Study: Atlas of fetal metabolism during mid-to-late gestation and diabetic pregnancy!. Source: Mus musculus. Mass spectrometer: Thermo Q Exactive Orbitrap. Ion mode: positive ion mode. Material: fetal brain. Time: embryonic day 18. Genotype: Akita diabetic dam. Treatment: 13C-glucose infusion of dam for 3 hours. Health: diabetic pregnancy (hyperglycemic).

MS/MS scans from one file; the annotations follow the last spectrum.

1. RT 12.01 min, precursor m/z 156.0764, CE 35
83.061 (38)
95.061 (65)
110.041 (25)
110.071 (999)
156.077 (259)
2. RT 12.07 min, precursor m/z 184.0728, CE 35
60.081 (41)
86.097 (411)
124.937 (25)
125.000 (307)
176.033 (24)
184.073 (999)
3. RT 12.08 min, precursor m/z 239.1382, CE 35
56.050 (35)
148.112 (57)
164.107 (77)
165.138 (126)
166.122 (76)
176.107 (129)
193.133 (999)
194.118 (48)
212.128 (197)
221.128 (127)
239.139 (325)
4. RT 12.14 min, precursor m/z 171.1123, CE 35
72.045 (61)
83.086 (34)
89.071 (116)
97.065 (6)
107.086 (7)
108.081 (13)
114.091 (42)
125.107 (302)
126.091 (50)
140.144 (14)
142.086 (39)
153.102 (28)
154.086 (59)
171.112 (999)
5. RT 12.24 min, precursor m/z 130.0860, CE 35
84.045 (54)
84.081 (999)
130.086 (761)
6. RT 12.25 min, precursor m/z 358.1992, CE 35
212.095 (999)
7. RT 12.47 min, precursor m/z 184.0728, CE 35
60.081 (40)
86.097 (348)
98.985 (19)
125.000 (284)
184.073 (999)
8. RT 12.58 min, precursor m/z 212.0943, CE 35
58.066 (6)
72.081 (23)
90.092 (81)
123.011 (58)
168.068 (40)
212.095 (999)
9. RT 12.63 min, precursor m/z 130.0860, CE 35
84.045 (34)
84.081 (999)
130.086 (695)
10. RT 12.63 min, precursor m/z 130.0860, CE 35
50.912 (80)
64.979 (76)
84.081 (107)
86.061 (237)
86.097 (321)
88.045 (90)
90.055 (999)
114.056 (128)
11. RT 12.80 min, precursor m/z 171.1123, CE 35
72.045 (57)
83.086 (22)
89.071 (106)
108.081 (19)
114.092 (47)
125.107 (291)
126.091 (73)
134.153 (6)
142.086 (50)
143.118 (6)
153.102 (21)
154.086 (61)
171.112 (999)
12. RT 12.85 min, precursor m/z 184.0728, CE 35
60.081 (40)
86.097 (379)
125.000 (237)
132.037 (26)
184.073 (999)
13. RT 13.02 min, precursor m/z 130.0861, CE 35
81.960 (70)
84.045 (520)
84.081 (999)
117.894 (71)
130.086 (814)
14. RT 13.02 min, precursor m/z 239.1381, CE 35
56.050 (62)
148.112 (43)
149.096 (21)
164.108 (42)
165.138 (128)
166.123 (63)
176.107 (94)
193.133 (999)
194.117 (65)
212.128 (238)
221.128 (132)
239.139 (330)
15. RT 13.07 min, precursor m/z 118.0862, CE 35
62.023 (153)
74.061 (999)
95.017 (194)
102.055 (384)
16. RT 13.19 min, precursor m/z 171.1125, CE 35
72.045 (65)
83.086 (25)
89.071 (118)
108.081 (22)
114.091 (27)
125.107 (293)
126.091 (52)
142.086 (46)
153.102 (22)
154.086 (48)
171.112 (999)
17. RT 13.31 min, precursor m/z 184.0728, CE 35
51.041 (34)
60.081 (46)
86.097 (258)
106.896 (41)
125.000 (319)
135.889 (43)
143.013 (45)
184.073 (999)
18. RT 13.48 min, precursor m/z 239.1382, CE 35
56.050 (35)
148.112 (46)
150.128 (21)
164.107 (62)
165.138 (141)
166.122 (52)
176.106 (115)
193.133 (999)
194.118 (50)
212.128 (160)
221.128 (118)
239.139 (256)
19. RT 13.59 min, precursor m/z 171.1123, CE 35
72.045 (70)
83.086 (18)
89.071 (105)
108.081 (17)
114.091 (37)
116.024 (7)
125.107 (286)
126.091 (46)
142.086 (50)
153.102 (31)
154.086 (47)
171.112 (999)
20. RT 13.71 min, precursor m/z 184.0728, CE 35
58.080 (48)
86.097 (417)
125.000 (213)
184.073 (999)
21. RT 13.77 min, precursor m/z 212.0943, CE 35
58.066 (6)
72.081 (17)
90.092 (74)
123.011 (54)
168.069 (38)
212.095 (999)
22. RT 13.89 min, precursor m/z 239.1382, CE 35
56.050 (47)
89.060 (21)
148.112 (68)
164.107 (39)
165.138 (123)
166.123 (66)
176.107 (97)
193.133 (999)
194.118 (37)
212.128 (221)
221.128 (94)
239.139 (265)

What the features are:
1 (156.0764): Peaks explained: 110.071 C5H8N3+, 95.061 C5H7N2+. Best structure, with high confidence: histidine, NC(Cc1c[nH]cn1)C(=O)O (C6H9N3O2, [M+H]+). Class: Carboxylic acids and derivatives. (p = 0.95).
Possible structures for C6H9N3O2 [M+H]+ (probability): histidine, NC(Cc1c[nH]cn1)C(=O)O (0.95); something else (0.05)
2 (184.0728): Composition C5H15NO4P+; not identified further.
3 (239.1382): Main product ions: 212.128 C11H18NO3+, 193.133 C11H17N2O+, 176.107 C11H14NO+. Composition C12H19N2O3+; not identified further. Class: Carboxylic acids and derivatives. (p = 0.98).
Possible structures for C12H18N2O3 [M+H]+ (probability): O=C(O)C1C2CNCC(C2)C2CCCC(=O)N21 (0.04); 2-amino-6-(2-formyl-5-methylpyrrol-1-yl)hexanoic acid, Cc1ccc(C=O)n1CCCCC(N)C(=O)O (in silico) (0.04); O=C(O)C1CC2(CN1)CC1(CCCC1)NC2=O (0.03); something else (0.89)
4 (171.1123): Composition C8H15N2O2+; not identified further.
Possible structures for C8H14N2O2 [M+H]+ (probability): 1,5-diazecane-2,6-dione, O=C1CCCCNC(=O)CCN1 (0.10); something else (0.90)
5 (130.0860): Composition C6H12NO2+; not identified further. Class: Carboxylic acids and derivatives. Possibly formed in the source.
6 (358.1992): Unassigned.
7 (184.0728): Best structure, with high confidence: Phosphocholine, C[N+](C)(C)CCOP(=O)([O-])O (C5H15NO4P, [M]+).
Possible structures for C5H14NO4P [M]+ (probability): Phosphocholine, C[N+](C)(C)CCOP(=O)([O-])O (0.97); something else (0.03)
8 (212.0943): Composition C7H18NO4S+; not identified further. Class: Organic sulfonic acids and derivatives.
Possible structures for C7H17NO4S [M+H]+ (probability): C[N+](C)(CCO)CCCS(=O)(=O)[O-] (0.30); something else (0.70)
9 (130.0860): C6H12NO2+; most likely C6H11NO2 as [M+H]+. No structure assigned. Class: Carboxylic acids and derivatives. (p = 0.98).
Possible structures for C6H11NO2 [M+H]+ (probability): Pipecolic acid, O=C(O)C1CCCCN1 (0.31); something else (0.69)
10 (130.0860): Composition C6H12NO2+; not identified further.
Possible structures for C6H11NO2 [M+H]+ (probability): 2-(prop-1-en-2-ylamino)propanoic acid, C=C(C)NC(C)C(=O)O (0.23); something else (0.77)
11 (171.1123): Composition C8H15N2O2+; not identified further.
Possible structures for C8H14N2O2 [M+H]+ (probability): 1,5-diazecane-2,6-dione, O=C1CCCCNC(=O)CCN1 (0.10); something else (0.90)
12 (184.0728): Best structure, with high confidence: Phosphocholine, C[N+](C)(C)CCOP(=O)([O-])O (C5H15NO4P, [M]+).
Possible structures for C5H14NO4P [M]+ (probability): Phosphocholine, C[N+](C)(C)CCOP(=O)([O-])O (0.96); something else (0.04)
13 (130.0861): C6H12NO2+; most likely C6H11NO2 as [M+H]+. No structure assigned. Class: Carboxylic acids and derivatives.
Possible structures for C6H11NO2 [M+H]+ (probability): cycloleucine, NC1(C(=O)O)CCCC1 (0.32); 4,4-dimethylazetidine-2-carboxylic acid, CC1(C)CC(C(=O)O)N1 (0.05); something else (0.63)
14 (239.1381): Composition C12H19N2O3+; not identified further. Class: Carboxylic acids and derivatives.
Possible structures for C12H18N2O3 [M+H]+ (probability): O=C(O)C1C2CNCC(C2)C2CCCC(=O)N21 (0.04); 2-amino-6-(2-formyl-5-methylpyrrol-1-yl)hexanoic acid, Cc1ccc(C=O)n1CCCCC(N)C(=O)O (in silico) (0.04); O=C(O)C1CC2(CN1)CC1(CCCC1)NC2=O (0.03); something else (0.89)
15 (118.0862): Main product ions: 102.055 C4H8NO2+, 74.061 C3H8NO+. Composition C5H12NO2+; not identified further. (p = 1.00)
16 (171.1125): Assigned ions: 126.091 C7H12NO+, 125.107 C7H13N2+, 89.071 C3H9N2O+, 72.045 C3H6NO+. Composition C8H15N2O2+; not identified further. (p = 0.99).
Possible structures for C8H14N2O2 [M+H]+ (probability): 1,5-diazecane-2,6-dione, O=C1CCCCNC(=O)CCN1 (0.10); something else (0.90)
17 (184.0728): Best structure, with high confidence: Phosphocholine, C[N+](C)(C)CCOP(=O)([O-])O (C5H15NO4P, [M]+).
Possible structures for C5H14NO4P [M]+ (probability): Phosphocholine, C[N+](C)(C)CCOP(=O)([O-])O (0.93); something else (0.07)
18 (239.1382): Composition C12H19N2O3+; not identified further. Class: Carboxylic acids and derivatives.
Possible structures for C12H18N2O3 [M+H]+ (probability): O=C(O)C1C2CNCC(C2)C2CCCC(=O)N21 (0.04); 2-amino-6-(2-formyl-5-methylpyrrol-1-yl)hexanoic acid, Cc1ccc(C=O)n1CCCCC(N)C(=O)O (in silico) (0.04); O=C(O)C1CC2(CN1)CC1(CCCC1)NC2=O (0.03); something else (0.89)
19 (171.1123): Fragment formulas: 154.086 C8H12NO2+, 142.086 C7H12NO2+, 126.091 C7H12NO+, 125.107 C7H13N2+, 89.071 C3H9N2O+, 72.045 C3H6NO+. Composition C8H15N2O2+; not identified further. (p = 0.99).
Possible structures for C8H14N2O2 [M+H]+ (probability): 1,5-diazecane-2,6-dione, O=C1CCCCNC(=O)CCN1 (0.10); something else (0.90)
20 (184.0728): Composition C5H15NO4P+; not identified further. Class: Organic phosphoric acids and derivatives.
21 (212.0943): Composition C7H18NO4S+; not identified further. Class: Organic sulfonic acids and derivatives.
Possible structures for C7H17NO4S [M+H]+ (probability): C[N+](C)(CCO)CCCS(=O)(=O)[O-] (0.30); something else (0.70)
22 (239.1382): Composition C12H19N2O3+; not identified further.
Possible structures for C12H18N2O3 [M+H]+ (probability): O=C(O)C1C2CNCC(C2)C2CCCC(=O)N21 (0.04); 2-amino-6-(2-formyl-5-methylpyrrol-1-yl)hexanoic acid, Cc1ccc(C=O)n1CCCCC(N)C(=O)O (in silico) (0.04); O=C(O)C1CC2(CN1)CC1(CCCC1)NC2=O (0.03); something else (0.89)
